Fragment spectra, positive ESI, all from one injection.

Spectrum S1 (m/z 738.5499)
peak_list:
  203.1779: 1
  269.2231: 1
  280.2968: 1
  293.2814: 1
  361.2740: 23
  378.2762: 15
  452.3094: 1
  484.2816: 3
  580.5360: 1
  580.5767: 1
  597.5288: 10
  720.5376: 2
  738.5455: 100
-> Ion C42H77NO7P+, likely [M+H]+ of C42H76NO7P; structure open. Class: Glycerophospholipids. Elutes at 7.0 min.
Peak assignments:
738.5455 precursor
720.5376 C42H75NO6P+ (H2O lost)
484.2816 C25H43NO6P+
452.3094 C22H47NO6P+
361.2740 C23H37O3+
293.2814 C20H37O+

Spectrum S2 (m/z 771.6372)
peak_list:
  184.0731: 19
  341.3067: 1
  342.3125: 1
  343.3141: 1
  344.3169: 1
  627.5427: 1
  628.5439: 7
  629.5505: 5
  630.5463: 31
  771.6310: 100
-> Lipid: SM 39:2;O2 (C44H87N2O6P, [M+H]+). Elutes at 7.0 min.
Peak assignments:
771.6310 precursor
628.5439 C37H75NO4P+
184.0731 C5H15NO4P+

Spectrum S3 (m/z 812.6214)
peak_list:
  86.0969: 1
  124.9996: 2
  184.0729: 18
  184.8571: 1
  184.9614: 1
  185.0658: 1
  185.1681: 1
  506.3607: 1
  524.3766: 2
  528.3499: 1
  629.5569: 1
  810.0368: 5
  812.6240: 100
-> Fragments are those of a phosphatidylcholine. Mass fits PC 38:3, C46H86NO8P, as [M+H]+. Elutes at 7.1 min.
Peak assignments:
812.6240 precursor
184.0729 C5H15NO4P+
124.9996 C2H6O4P+
86.0969 C5H12N+

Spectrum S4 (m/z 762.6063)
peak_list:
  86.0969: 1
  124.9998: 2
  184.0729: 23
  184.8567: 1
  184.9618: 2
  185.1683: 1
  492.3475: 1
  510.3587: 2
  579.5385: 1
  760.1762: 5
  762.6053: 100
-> phosphatidylcholine; PC 34:0; C42H84NO8P; [M+H]+. Sum composition; the individual chains are not resolved. Elutes at 7.1 min.
Peak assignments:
762.6053 precursor
510.3587 C25H53NO7P+
492.3475 C25H51NO6P+
184.0729 C5H15NO4P+
124.9998 C2H6O4P+

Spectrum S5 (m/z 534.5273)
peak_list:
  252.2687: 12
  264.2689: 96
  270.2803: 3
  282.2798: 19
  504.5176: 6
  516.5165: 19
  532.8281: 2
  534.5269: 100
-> Ion formula C35H68NO2+; adduct and structure open. Class: Sphingolipids. Elutes at 7.2 min.
Peak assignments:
534.5269 precursor
516.5165 C35H66NO+ (H2O lost)
504.5176 C34H66NO+ (CH2O lost)
282.2798 C18H36NO+
264.2689 C18H34N+
252.2687 C17H34N+

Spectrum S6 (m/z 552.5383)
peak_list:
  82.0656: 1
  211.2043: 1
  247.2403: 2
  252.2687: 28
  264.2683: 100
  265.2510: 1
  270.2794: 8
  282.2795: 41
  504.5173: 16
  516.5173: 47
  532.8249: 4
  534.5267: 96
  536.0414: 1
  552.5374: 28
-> Fragments are those of a ceramide. Mass fits Cer 18:1;O2/17:0, C35H69NO3, as [M+H]+. Elutes at 7.2 min.
Peak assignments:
552.5374 precursor
534.5267 C35H68NO2+ (H2O lost)
516.5173 C35H66NO+ (2 H2O lost)
504.5173 C34H66NO+ (CH4O2 lost)
282.2795 C18H36NO+
270.2794 C17H36NO+
264.2683 C18H34N+
252.2687 C17H34N+

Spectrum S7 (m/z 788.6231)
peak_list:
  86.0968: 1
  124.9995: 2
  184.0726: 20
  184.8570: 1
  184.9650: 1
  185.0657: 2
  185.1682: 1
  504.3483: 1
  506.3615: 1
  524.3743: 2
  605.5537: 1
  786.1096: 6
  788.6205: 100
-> Lipid: PC 36:1 (C44H86NO8P, [M+H]+). Elutes at 7.3 min.
Peak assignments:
788.6205 precursor
605.5537 C39H73O4+
524.3743 C26H55NO7P+
184.0726 C5H15NO4P+
124.9995 C2H6O4P+
86.0968 C5H12N+

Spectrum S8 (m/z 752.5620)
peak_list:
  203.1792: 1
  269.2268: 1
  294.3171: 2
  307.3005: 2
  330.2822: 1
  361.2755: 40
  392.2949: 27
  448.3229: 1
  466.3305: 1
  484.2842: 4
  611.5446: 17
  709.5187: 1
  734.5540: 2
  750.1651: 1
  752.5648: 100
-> [M+H]+ of PE O-38:5, C43H78NO7P. Elutes at 7.4 min.
Peak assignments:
752.5648 precursor
484.2842 C25H43NO6P+
307.3005 C21H39O+

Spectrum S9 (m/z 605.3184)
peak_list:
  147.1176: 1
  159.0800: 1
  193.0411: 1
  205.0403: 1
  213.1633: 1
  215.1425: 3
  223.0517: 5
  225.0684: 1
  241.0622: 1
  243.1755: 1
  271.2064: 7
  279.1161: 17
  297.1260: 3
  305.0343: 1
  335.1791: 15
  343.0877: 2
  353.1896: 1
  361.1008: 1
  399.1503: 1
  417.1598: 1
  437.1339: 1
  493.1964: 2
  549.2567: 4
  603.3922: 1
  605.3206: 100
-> Formula C33H50O6P2, ion [M+H]+. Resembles Bis (2,4-di-tert-butylphenyl) pentaerythritol diphosphite (CC(C)(C)c1ccc(OP2OCC3(CO2)COP(Oc2ccc(C(C)(C)C)cc2C(C)(C)C)OC3)c(C(C)(C)C)c1) but not peak for peak; possibly an isomer. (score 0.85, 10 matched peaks). Elutes at 7.5 min.
Peak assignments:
605.3206 precursor
335.1791 C19H28O3P+
271.2064 C19H27O+
243.1755 C17H23O+
223.0517 C11H12O3P+
215.1425 C15H19O+
213.1633 C16H21+
159.0800 C11H11O+

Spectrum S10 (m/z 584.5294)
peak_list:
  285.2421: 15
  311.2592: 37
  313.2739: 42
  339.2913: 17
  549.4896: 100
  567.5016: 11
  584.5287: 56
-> [M+NH4]+ of DG 32:1, C35H66O5 (rule-based lipid annotation). Elutes at 7.5 min.
Peak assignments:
584.5287 precursor
567.5016 C35H67O5+ (NH3 lost)
549.4896 C35H65O4+ (H2O + NH3 lost)
339.2913 C21H39O3+
313.2739 C19H37O3+
311.2592 C19H35O3+
285.2421 C17H33O3+

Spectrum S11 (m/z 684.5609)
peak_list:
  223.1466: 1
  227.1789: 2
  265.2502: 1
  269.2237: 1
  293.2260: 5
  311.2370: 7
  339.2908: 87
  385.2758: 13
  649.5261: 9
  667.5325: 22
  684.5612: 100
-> Ion C43H74NO5+, likely [M+NH4]+ of C43H70O5; structure open. Class: Glycerolipids. Elutes at 7.6 min.
Peak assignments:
684.5612 precursor
667.5325 C43H71O5+ (NH3 lost)
385.2758 C25H37O3+
339.2908 C21H39O3+
311.2370 C22H31O+
293.2260 C22H29+

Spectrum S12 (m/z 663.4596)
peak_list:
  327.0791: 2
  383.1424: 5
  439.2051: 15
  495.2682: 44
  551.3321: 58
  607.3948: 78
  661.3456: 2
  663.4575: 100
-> C42H63O4P, seen as [M+H]+. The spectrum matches Tris(2,4-di-tert-butylphenyl)phosphate, CC(C)(C)c1ccc(OP(=O)(Oc2ccc(C(C)(C)C)cc2C(C)(C)C)Oc2ccc(C(C)(C)C)cc2C(C)(C)C)c(C(C)(C)C)c1 (MSI level 2). Class: Organic acids and derivatives > Organic phosphoric acids and derivatives. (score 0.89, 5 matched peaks). Elutes at 7.7 min.
Peak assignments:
663.4575 precursor
607.3948 C38H56O4P+ (C4H8 lost)
551.3321 C34H48O4P+
495.2682 C30H40O4P+
439.2051 C26H32O4P+
383.1424 C22H24O4P+

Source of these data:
Sample origin: Mus musculus
Material: plasma
Time: 24 weeks of age
Strain: C57BL/6
Treatment: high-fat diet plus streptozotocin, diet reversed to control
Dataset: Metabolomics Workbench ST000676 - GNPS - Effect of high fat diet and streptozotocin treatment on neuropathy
